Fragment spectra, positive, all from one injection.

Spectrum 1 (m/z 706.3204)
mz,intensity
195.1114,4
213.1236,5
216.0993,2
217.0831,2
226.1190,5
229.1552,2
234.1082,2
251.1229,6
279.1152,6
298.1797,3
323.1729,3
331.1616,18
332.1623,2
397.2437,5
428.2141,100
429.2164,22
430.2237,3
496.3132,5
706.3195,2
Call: Ion C32H48N7O9S+, likely [M+H]+ of C32H47N7O9S; structure open. Confidence 0.99. It comes off at 3.1 min.
Chance of each structure for C32H47N7O9S [M+H]+: CSCCC(N)C(=O)NC(Cc1ccccc1)C(=O)N1CCCC1C(=O)N1CCCC1C(=O)NC(CCC(N)=O)C(=O)NC(CO)C(=O)O (in silico), p=0.21 | other, p=0.79
Peak formulas, by exact mass: m/z 706.3195 C32H48N7O9S+ (precursor) | m/z 226.1190 C10H16N3O3+ | m/z 213.1236 C10H17N2O3+

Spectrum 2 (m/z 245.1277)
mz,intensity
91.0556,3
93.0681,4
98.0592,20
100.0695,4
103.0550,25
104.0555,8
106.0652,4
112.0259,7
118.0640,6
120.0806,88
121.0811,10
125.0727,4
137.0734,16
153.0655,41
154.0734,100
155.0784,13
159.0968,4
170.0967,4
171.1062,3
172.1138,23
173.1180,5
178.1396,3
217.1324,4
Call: The ion is C14H17N2O2+. Class: Carboxylic acids and derivatives. Confidence 1.00. It comes off at 3.1 min.
Peak formulas, by exact mass: m/z 217.1324 C13H17N2O+ (CO lost) | m/z 172.1138 C12H14N+ (C2H3NO2 lost) | m/z 153.0655 C7H9N2O2+ (C7H8 lost) | m/z 120.0806 C8H10N+ | m/z 118.0640 C8H8N+ | m/z 106.0652 C7H8N+ | m/z 103.0550 C8H7+ | m/z 98.0592 C5H8NO+

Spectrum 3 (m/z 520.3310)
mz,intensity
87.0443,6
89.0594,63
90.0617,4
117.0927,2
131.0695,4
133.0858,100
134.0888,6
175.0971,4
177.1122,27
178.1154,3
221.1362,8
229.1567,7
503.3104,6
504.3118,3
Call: undecaethylene glycol, C22H46O12, [M+NH4]+, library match (level 2). SMILES OCCOCCOCCOCCOCCOCCOCCOCCOCCOCCOCCO. It comes off at 3.1 min.
Peak formulas, by exact mass: m/z 503.3104 C22H47O12+ (NH3 lost) | m/z 221.1362 C10H21O5+ | m/z 177.1122 C8H17O4+ | m/z 175.0971 C8H15O4+ | m/z 133.0858 C6H13O3+ | m/z 131.0695 C6H11O3+ | m/z 89.0594 C4H9O2+ | m/z 87.0443 C4H7O2+

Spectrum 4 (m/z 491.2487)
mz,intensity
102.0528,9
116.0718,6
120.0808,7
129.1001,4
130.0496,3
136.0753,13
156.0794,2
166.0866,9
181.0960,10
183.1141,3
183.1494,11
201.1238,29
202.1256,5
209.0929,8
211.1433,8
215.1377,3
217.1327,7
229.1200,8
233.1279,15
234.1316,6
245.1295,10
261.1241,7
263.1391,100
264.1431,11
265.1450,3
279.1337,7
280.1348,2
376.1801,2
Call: Ion C24H35N4O7+, likely [M+H]+ of C24H34N4O7; structure open. Class: Carboxylic acids and derivatives. Confidence 0.98. It comes off at 3.2 min.
Chance of each structure for C24H34N4O7 [M+H]+: CCC(C)C(NC(=O)C(N)CC(=O)O)C(=O)N1CCCC1C(=O)NC(Cc1ccccc1)C(=O)O, p=0.14 | CC(C)C(NC(=O)C(N)CCC(=O)O)C(=O)N1CCCC1C(=O)NC(Cc1ccccc1)C(=O)O (in silico), p=0.12 | other, p=0.74
Peak formulas, by exact mass: m/z 279.1337 C14H19N2O4+ | m/z 263.1391 C14H19N2O3+ | m/z 233.1279 C13H17N2O2+ | m/z 217.1327 C13H17N2O+ | m/z 211.1433 C11H19N2O2+ | m/z 209.0929 C10H13N2O3+ | m/z 201.1238 C9H17N2O3+ | m/z 183.1494 C10H19N2O+ | m/z 181.0960 C9H13N2O2+ | m/z 166.0866 C9H12NO2+ | m/z 136.0753 C8H10NO+ | m/z 120.0808 C8H10N+ | m/z 116.0718 C5H10NO2+

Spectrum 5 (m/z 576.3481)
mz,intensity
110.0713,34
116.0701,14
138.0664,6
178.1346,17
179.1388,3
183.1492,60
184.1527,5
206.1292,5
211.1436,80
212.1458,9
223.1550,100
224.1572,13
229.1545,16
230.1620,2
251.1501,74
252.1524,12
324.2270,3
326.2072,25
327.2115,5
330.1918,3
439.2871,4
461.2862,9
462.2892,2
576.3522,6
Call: Ion C28H46N7O6+, likely [M+H]+ of C28H45N7O6; structure open. Confidence 0.97. It comes off at 3.2 min.
Chance of each structure for C28H45N7O6 [M+H]+: CC(C)CC(NC(=O)C1CCCN1C(=O)C(CC(C)C)NC(=O)C(N)Cc1cnc[nH]1)C(=O)N1CCCC1C(=O)O, p=0.30 | CC(C)CC(N)C(=O)NC(Cc1cnc[nH]1)C(=O)N1CCCC1C(=O)NC(CC(C)C)C(=O)N1CCCC1C(=O)O (in silico), p=0.04 | other, p=0.66
Peak formulas, by exact mass: m/z 576.3522 C28H46N7O6+ (precursor) | m/z 229.1545 C11H21N2O3+ | m/z 211.1436 C11H19N2O2+ | m/z 206.1292 C11H16N3O+ | m/z 183.1492 C10H19N2O+ | m/z 178.1346 C10H16N3+ | m/z 138.0664 C6H8N3O+ | m/z 116.0701 C5H10NO2+ | m/z 110.0713 C5H8N3+

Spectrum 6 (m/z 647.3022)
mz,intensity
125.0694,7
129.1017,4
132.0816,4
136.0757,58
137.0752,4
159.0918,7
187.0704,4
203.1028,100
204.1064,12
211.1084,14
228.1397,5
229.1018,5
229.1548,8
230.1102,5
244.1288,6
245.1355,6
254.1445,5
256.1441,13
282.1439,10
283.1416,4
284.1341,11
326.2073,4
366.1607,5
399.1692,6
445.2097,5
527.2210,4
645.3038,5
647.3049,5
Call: Ion C30H43N6O10+, likely [M+H]+ of C30H42N6O10; structure open. Confidence 0.93. It comes off at 3.2 min.
Chance of each structure for C30H42N6O10 [M+H]+: CC(NC(=O)C(NC(=O)C1CCC(=O)N1)C(C)C)C(=O)NC(Cc1ccc(O)cc1)C(=O)N1CCCC1C(=O)NC(CO)C(=O)O (in silico), p=0.17 | other, p=0.83
Peak formulas, by exact mass: m/z 647.3049 C30H43N6O10+ (precursor) | m/z 366.1607 C12H24N5O8+ | m/z 256.1441 C15H18N3O+ | m/z 254.1445 C7H20N5O5+ | m/z 244.1288 C10H18N3O4+ | m/z 229.1548 C11H21N2O3+ | m/z 228.1397 C15H18NO+ | m/z 211.1084 C10H15N2O3+ | m/z 159.0918 C10H11N2+ | m/z 136.0757 C8H10NO+ | m/z 132.0816 C9H10N+ | m/z 129.1017 C6H13N2O+

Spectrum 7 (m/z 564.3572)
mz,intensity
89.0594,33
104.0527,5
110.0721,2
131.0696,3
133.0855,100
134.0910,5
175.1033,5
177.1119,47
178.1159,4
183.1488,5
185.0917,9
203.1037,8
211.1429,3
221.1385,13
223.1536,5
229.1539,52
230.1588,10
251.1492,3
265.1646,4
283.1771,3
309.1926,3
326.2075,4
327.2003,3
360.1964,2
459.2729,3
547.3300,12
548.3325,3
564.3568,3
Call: [M+NH4]+ of C24H50O13: dodecaethylene glycol, OCCOCCOCCOCCOCCOCCOCCOCCOCCOCCOCCOCCO. Confidence 0.90. It comes off at 3.2 min.
Chance of each structure for C24H50O13 [M+NH4]+: dodecaethylene glycol, OCCOCCOCCOCCOCCOCCOCCOCCOCCOCCOCCOCCO, p=0.90 | other, p=0.10
Peak formulas, by exact mass: m/z 564.3568 C24H54NO13+ (precursor) | m/z 547.3300 C24H51O13+ (NH3 lost) | m/z 265.1646 C12H25O6+ | m/z 223.1536 C10H23O5+ | m/z 221.1385 C10H21O5+ | m/z 177.1119 C8H17O4+ | m/z 133.0855 C6H13O3+ | m/z 89.0594 C4H9O2+

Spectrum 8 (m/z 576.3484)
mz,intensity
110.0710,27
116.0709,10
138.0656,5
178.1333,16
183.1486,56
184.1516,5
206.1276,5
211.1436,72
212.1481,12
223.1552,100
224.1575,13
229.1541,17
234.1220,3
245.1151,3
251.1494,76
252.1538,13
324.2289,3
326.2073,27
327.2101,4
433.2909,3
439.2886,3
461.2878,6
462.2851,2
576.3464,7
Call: Ion C28H46N7O6+, likely [M+H]+ of C28H45N7O6; structure open. Confidence 1.00. It comes off at 3.2 min.
Chance of each structure for C28H45N7O6 [M+H]+: CC(C)CC(NC(=O)C1CCCN1C(=O)C(CC(C)C)NC(=O)C(N)Cc1cnc[nH]1)C(=O)N1CCCC1C(=O)O, p=0.13 | CCC(C)C(NC(=O)C1CCCN1C(=O)C(NC(=O)C(N)Cc1cnc[nH]1)C(C)CC)C(=O)N1CCCC1C(=O)O (in silico), p=0.04 | CCC(C)C(NC(=O)C(N)Cc1cnc[nH]1)C(=O)N1CCCC1C(=O)NC(CC(C)C)C(=O)N1CCCC1C(=O)O (in silico), p=0.03 | other, p=0.80
Peak formulas, by exact mass: m/z 576.3464 C28H46N7O6+ (precursor) | m/z 229.1541 C11H21N2O3+ | m/z 211.1436 C11H19N2O2+ | m/z 206.1276 C11H16N3O+ | m/z 183.1486 C10H19N2O+ | m/z 178.1333 C10H16N3+ | m/z 138.0656 C6H8N3O+ | m/z 116.0709 C5H10NO2+ | m/z 110.0710 C5H8N3+

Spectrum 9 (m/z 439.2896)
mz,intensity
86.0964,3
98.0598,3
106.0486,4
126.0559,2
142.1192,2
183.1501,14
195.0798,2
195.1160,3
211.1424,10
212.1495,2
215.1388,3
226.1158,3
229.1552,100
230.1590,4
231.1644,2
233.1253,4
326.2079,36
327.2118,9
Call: Ion C22H39N4O5+, likely [M+H]+ of C22H38N4O5; structure open. Confidence 0.97. It comes off at 3.2 min.
Chance of each structure for C22H38N4O5 [M+H]+: CC(C)CC(N)C(=O)N1CCCC1C(=O)N1CCCC1C(=O)NC(CC(C)C)C(=O)O, p=0.13 | CCC(C)C(N)C(=O)N1CCCC1C(=O)N1CCCC1C(=O)NC(CC(C)C)C(=O)O (in silico), p=0.06 | CCC(C)C(N)C(=O)N1CCCC1C(=O)N1CCCC1C(=O)NC(C(=O)O)C(C)CC (in silico), p=0.05 | CCC(C)C(NC(=O)C1CCCN1C(=O)C1CCCN1C(=O)C(N)CC(C)C)C(=O)O (in silico), p=0.04 | other, p=0.72
Peak formulas, by exact mass: m/z 229.1552 C11H21N2O3+ | m/z 183.1501 C10H19N2O+

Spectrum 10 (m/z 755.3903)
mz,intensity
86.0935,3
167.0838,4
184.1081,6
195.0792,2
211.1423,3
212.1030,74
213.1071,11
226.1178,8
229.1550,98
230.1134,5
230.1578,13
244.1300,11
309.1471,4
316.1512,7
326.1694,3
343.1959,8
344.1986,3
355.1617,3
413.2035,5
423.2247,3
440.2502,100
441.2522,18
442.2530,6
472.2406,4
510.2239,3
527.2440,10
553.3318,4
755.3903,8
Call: Ion C33H55N8O12+, likely [M+H]+ of C33H54N8O12; structure open. Confidence 0.99. It comes off at 3.3 min.
Peak formulas, by exact mass: m/z 755.3903 C33H55N8O12+ (precursor) | m/z 229.1550 C11H21N2O3+ | m/z 226.1178 C10H16N3O3+ | m/z 212.1030 C9H14N3O3+ | m/z 184.1081 C8H14N3O2+ | m/z 167.0838 C13H11+

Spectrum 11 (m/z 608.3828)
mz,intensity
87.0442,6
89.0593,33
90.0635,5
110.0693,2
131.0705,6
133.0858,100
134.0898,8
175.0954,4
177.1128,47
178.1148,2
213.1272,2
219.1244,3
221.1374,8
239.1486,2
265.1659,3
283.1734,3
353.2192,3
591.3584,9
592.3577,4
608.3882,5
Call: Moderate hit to HO-PEG13-OH, OCCOCCOCCOCCOCCOCCOCCOCCOCCOCCOCCOCCOCCO; C26H54O14 as [M+NH4]+. The formula is firmer than the structure. It comes off at 3.3 min.
Peak formulas, by exact mass: m/z 608.3882 C26H58NO14+ (precursor) | m/z 592.3577 C25H54NO14+ (CH4 lost) | m/z 265.1659 C12H25O6+ | m/z 221.1374 C10H21O5+ | m/z 219.1244 C10H19O5+ | m/z 177.1128 C8H17O4+ | m/z 133.0858 C6H13O3+ | m/z 89.0593 C4H9O2+ | m/z 87.0442 C4H7O2+

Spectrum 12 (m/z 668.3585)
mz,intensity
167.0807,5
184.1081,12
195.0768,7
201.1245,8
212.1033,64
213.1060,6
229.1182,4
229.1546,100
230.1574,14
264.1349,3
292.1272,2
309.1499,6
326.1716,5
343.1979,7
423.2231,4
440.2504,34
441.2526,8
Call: Ion C30H50N7O10+, likely [M+H]+ of C30H49N7O10; structure open. Class: Peptidomimetics. Confidence 1.00. It comes off at 3.3 min.
Peak formulas, by exact mass: m/z 229.1546 C11H21N2O3+ | m/z 212.1033 C9H14N3O3+ | m/z 201.1245 C9H17N2O3+ | m/z 195.0768 C9H11N2O3+ | m/z 184.1081 C8H14N3O2+ | m/z 167.0807 C8H11N2O2+

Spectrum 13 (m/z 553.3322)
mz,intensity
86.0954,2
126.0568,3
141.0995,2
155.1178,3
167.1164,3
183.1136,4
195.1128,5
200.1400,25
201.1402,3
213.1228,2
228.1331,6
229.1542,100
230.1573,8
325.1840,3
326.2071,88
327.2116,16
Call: Ion C26H45N6O7+, likely [M+H]+ of C26H44N6O7; structure open. Confidence 0.99. It comes off at 3.3 min.
Chance of each structure for C26H44N6O7 [M+H]+: CCC(C)C(NC(=O)C(N)CC(N)=O)C(=O)N1CCCC1C(=O)N1CCCC1C(=O)NC(CC(C)C)C(=O)O, p=0.30 | CCC(C)C(NC(=O)C1CCCN1C(=O)C1CCCN1C(=O)C(NC(=O)C(N)CC(N)=O)C(C)CC)C(=O)O (in silico), p=0.08 | other, p=0.62
Peak formulas, by exact mass: m/z 229.1542 C11H21N2O3+ | m/z 228.1331 C10H18N3O3+ | m/z 200.1400 C9H18N3O2+ | m/z 195.1128 C10H15N2O2+ | m/z 183.1136 C9H15N2O2+

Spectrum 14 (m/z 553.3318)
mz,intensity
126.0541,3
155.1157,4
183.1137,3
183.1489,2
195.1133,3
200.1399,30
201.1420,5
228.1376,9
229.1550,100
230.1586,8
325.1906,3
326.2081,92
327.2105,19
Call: Ion C26H45N6O7+, likely [M+H]+ of C26H44N6O7; structure open. Confidence 0.99. It comes off at 3.4 min.
Chance of each structure for C26H44N6O7 [M+H]+: CCC(C)C(NC(=O)C(N)CC(N)=O)C(=O)N1CCCC1C(=O)N1CCCC1C(=O)NC(CC(C)C)C(=O)O, p=0.30 | CCC(C)C(NC(=O)C1CCCN1C(=O)C1CCCN1C(=O)C(NC(=O)C(N)CC(N)=O)C(C)CC)C(=O)O (in silico), p=0.08 | other, p=0.62
Peak formulas, by exact mass: m/z 229.1550 C11H21N2O3+ | m/z 228.1376 C15H18NO+ | m/z 200.1399 C9H18N3O2+

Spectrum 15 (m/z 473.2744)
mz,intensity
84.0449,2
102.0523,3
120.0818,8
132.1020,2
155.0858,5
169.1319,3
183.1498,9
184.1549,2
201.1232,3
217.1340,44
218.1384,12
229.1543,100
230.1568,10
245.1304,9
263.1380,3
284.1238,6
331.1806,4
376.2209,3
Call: Ion C25H37N4O5+, likely [M+H]+ of C25H36N4O5; structure open. Confidence 0.96. It comes off at 3.6 min.
Chance of each structure for C25H36N4O5 [M+H]+: CCC(C)C(NC(=O)C1CCCN1C(=O)C(Cc1ccccc1)NC(=O)C1CCCN1)C(=O)O (in silico), p=0.19 | CC(C)CC(NC(=O)C1CCCN1C(=O)C(Cc1ccccc1)NC(=O)C1CCCN1)C(=O)O (in silico), p=0.03 | other, p=0.78
Peak formulas, by exact mass: m/z 284.1238 C12H18N3O5+ | m/z 229.1543 C11H21N2O3+ | m/z 217.1340 C13H17N2O+ | m/z 183.1498 C10H19N2O+ | m/z 155.0858 C12H11+ | m/z 120.0818 C8H10N+

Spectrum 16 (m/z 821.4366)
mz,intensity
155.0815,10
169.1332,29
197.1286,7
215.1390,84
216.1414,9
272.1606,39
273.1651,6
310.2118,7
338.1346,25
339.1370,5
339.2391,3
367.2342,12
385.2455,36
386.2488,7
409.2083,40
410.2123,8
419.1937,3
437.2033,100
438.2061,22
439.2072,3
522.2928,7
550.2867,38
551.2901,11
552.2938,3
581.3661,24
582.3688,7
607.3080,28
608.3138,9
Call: Ion C38H61N8O12+, likely [M+H]+ of C38H60N8O12; structure open. Confidence 0.93. It comes off at 3.7 min.
Chance of each structure for C38H60N8O12 [M+H]+: CC(C)CC(NC(=O)C(NC(=O)C1CCCN1C(=O)C(CCC(=O)O)NC(=O)C1CCC(=O)N1)C(C)C)C(=O)NCC(=O)N1CCCC1C(=O)NC(C(=O)O)C(C)C (in silico), p=0.20 | other, p=0.80
Peak formulas, by exact mass: m/z 215.1390 C10H19N2O3+ | m/z 197.1286 C10H17N2O2+ | m/z 169.1332 C9H17N2O+ | m/z 155.0815 C7H11N2O2+

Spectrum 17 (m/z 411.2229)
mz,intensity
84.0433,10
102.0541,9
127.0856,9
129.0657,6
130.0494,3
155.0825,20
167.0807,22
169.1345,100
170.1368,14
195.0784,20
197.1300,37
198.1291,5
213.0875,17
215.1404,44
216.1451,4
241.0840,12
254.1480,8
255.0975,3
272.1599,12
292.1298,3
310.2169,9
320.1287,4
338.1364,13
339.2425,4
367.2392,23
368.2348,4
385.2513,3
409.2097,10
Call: Unassigned. It comes off at 3.7 min.

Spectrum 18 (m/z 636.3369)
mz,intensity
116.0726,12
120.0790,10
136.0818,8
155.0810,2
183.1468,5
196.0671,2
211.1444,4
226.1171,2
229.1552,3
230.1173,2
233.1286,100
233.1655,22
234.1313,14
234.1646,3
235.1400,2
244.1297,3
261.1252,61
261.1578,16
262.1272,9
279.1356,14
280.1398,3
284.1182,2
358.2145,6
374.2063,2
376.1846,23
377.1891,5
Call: Ion C34H46N5O7+, likely [M+H]+ of C34H45N5O7; structure open. Confidence 0.98. It comes off at 3.7 min.
Chance of each structure for C34H45N5O7 [M+H]+: CCC(C)C(NC(=O)C(N)Cc1ccccc1)C(=O)N1CCCC1C(=O)NC(Cc1ccc(O)cc1)C(=O)N1CCCC1C(=O)O (in silico), p=0.07 | CC(C)CC(NC(=O)C(N)Cc1ccccc1)C(=O)N1CCCC1C(=O)NC(Cc1ccc(O)cc1)C(=O)N1CCCC1C(=O)O (in silico), p=0.05 | other, p=0.88
Peak formulas, by exact mass: m/z 233.1655 C14H21N2O+ | m/z 233.1286 C13H17N2O2+ | m/z 120.0790 C8H10N+

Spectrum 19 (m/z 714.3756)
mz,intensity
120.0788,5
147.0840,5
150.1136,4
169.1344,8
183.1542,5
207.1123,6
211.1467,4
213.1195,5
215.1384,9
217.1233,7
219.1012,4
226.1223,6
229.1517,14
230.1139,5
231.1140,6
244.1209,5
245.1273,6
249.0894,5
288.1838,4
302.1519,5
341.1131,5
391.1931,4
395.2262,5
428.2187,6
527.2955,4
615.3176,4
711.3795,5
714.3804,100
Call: Best formula C40H46F3N7O2 as [M+H]+; not identified further. It comes off at 3.7 min.
Peak formulas, by exact mass: m/z 714.3804 C40H47F3N7O2+ (precursor) | m/z 215.1384 C8H18F3N2O+ | m/z 183.1542 C12H20F+ | m/z 169.1344 C9H17N2O+ | m/z 120.0788 C8H10N+

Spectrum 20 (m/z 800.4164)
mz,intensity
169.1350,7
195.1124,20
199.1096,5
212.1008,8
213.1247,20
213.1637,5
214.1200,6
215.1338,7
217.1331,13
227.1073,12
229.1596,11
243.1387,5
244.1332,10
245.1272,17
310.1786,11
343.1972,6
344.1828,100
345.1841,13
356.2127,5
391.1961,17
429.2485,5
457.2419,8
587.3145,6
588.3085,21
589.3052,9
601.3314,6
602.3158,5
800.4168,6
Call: Ion C39H58N7O11+, likely [M+H]+ of C39H57N7O11; structure open. Class: Carboxylic acids and derivatives. Confidence 0.91. It comes off at 3.9 min.
Peak formulas, by exact mass: m/z 800.4168 C39H58N7O11+ (precursor) | m/z 245.1272 C14H17N2O2+ | m/z 229.1596 C16H21O+ | m/z 217.1331 C13H17N2O+ | m/z 213.1637 C16H21+ | m/z 195.1124 C10H15N2O2+ | m/z 169.1350 C9H17N2O+

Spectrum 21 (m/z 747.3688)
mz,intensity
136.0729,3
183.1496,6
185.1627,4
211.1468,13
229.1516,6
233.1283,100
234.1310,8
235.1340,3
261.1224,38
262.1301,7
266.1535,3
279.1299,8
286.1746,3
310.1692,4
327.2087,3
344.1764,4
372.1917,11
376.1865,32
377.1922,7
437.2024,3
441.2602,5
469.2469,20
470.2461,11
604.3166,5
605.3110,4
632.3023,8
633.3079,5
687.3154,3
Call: Ion C39H51N6O9+, likely [M+H]+ of C39H50N6O9; structure open. Class: Polypeptides. Confidence 0.93. It comes off at 4.2 min.
Peak formulas, by exact mass: m/z 279.1299 C9H19N4O6+ | m/z 261.1224 C14H17N2O3+ | m/z 233.1283 C13H17N2O2+ | m/z 211.1468 C16H19+ | m/z 183.1496 C10H19N2O+

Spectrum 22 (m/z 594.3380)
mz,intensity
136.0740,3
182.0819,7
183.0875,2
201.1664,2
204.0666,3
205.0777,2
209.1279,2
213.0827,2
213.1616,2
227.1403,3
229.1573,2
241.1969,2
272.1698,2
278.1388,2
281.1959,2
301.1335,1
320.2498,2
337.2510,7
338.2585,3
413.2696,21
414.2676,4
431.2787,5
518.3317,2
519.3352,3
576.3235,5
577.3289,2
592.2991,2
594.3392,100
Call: [M+Na]+ of C33H49NO7. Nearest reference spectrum Tyr-CA, CC(CCC(=O)NC(Cc1ccc(O)cc1)C(=O)O)C1CCC2C3C(O)CC4CC(O)CCC4(C)C3CC(O)C12C; the fit is partial, so an isomer is as likely. It comes off at 5.0 min.
Peak formulas, by exact mass: m/z 594.3392 C33H49NNaO7+ (precursor) | m/z 519.3352 C30H47O7+ (C3H2NNa lost) | m/z 518.3317 C33H44NO4+ (H5NaO3 lost) | m/z 414.2676 C25H36NO4+ | m/z 204.0666 C11H10NO3+ | m/z 182.0819 C9H12NO3+

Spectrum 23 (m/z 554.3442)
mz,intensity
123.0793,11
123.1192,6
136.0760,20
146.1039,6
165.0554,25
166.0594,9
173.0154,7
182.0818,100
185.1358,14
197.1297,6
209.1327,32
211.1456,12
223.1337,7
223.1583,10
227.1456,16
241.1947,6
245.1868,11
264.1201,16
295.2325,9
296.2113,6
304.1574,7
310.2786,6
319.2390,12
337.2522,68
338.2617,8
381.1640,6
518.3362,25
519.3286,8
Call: Tentative composition C33H48NO6+. Confidence 0.83. It comes off at 5.0 min.
Peak formulas, by exact mass: m/z 337.2522 C24H33O+ | m/z 319.2390 C24H31+ | m/z 304.1574 C17H22NO4+ | m/z 264.1201 C14H18NO4+ | m/z 241.1947 C18H25+ | m/z 227.1456 C16H19O+ | m/z 223.1337 C13H19O3+ | m/z 211.1456 C16H19+ | m/z 209.1327 C16H17+ | m/z 182.0818 C9H12NO3+ | m/z 165.0554 C9H9O3+ | m/z 136.0760 C8H10NO+ | m/z 123.0793 C8H11O+

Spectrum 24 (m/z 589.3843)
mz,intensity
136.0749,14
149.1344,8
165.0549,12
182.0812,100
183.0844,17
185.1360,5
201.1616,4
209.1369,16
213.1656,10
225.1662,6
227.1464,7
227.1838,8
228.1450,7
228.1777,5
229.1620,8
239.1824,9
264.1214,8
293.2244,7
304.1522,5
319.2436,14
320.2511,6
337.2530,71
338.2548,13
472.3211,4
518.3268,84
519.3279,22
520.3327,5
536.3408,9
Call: [M+NH4]+ of C33H49NO7: Tyr-CA, CC(CCC(=O)NC(Cc1ccc(O)cc1)C(=O)O)C1CCC2C3C(O)CC4CC(O)CCC4(C)C3CC(O)C12C, or an isomer much like it. Confidence 0.90. It comes off at 5.0 min.
Chance of each structure for C33H49NO7 [M+NH4]+: Tyr-CA, CC(CCC(=O)NC(Cc1ccc(O)cc1)C(=O)O)C1CCC2C3C(O)CC4CC(O)CCC4(C)C3CC(O)C12C, p=0.24 | other, p=0.76
Peak formulas, by exact mass: m/z 536.3408 C33H46NO5+ (2 H2O + NH3 lost) | m/z 518.3268 C33H44NO4+ (H9NO3 lost) | m/z 337.2530 C24H33O+ | m/z 319.2436 C24H31+ | m/z 304.1522 C17H22NO4+ | m/z 264.1214 C14H18NO4+ | m/z 225.1662 C17H21+ | m/z 213.1656 C16H21+ | m/z 209.1369 C9H21O5+ | m/z 182.0812 C9H12NO3+ | m/z 165.0549 C9H9O3+ | m/z 136.0749 C8H10NO+

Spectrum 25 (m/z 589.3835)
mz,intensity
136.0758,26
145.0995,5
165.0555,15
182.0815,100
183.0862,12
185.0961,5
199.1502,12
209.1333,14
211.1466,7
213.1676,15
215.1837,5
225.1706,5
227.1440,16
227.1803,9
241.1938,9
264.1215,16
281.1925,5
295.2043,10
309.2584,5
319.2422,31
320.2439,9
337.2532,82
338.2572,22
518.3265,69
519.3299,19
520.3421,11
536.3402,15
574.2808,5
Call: [M+NH4]+ of C33H49NO7: Tyr-CA, CC(CCC(=O)NC(Cc1ccc(O)cc1)C(=O)O)C1CCC2C3C(O)CC4CC(O)CCC4(C)C3CC(O)C12C, or an isomer much like it. Confidence 0.91. It comes off at 5.0 min.
Chance of each structure for C33H49NO7 [M+NH4]+: Tyr-CA, CC(CCC(=O)NC(Cc1ccc(O)cc1)C(=O)O)C1CCC2C3C(O)CC4CC(O)CCC4(C)C3CC(O)C12C, p=0.24 | other, p=0.76
Peak formulas, by exact mass: m/z 536.3402 C33H46NO5+ (2 H2O + NH3 lost) | m/z 518.3265 C33H44NO4+ (H9NO3 lost) | m/z 337.2532 C24H33O+ | m/z 319.2422 C24H31+ | m/z 309.2584 C23H33+ | m/z 264.1215 C14H18NO4+ | m/z 241.1938 C18H25+ | m/z 227.1803 C17H23+ | m/z 227.1440 C16H19O+ | m/z 211.1466 C16H19+ | m/z 209.1333 C16H17+ | m/z 199.1502 C15H19+ | m/z 185.0961 C13H13O+ | m/z 182.0815 C9H12NO3+ | m/z 165.0555 C9H9O3+ | m/z 145.0995 C11H13+ | m/z 136.0758 C8H10NO+

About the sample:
Instrument: maXis
Setting: bioreactor
Treatment: Tyrosocholic acid
Time: 1 h
Dataset: Bile Acid Bioreactor Samples
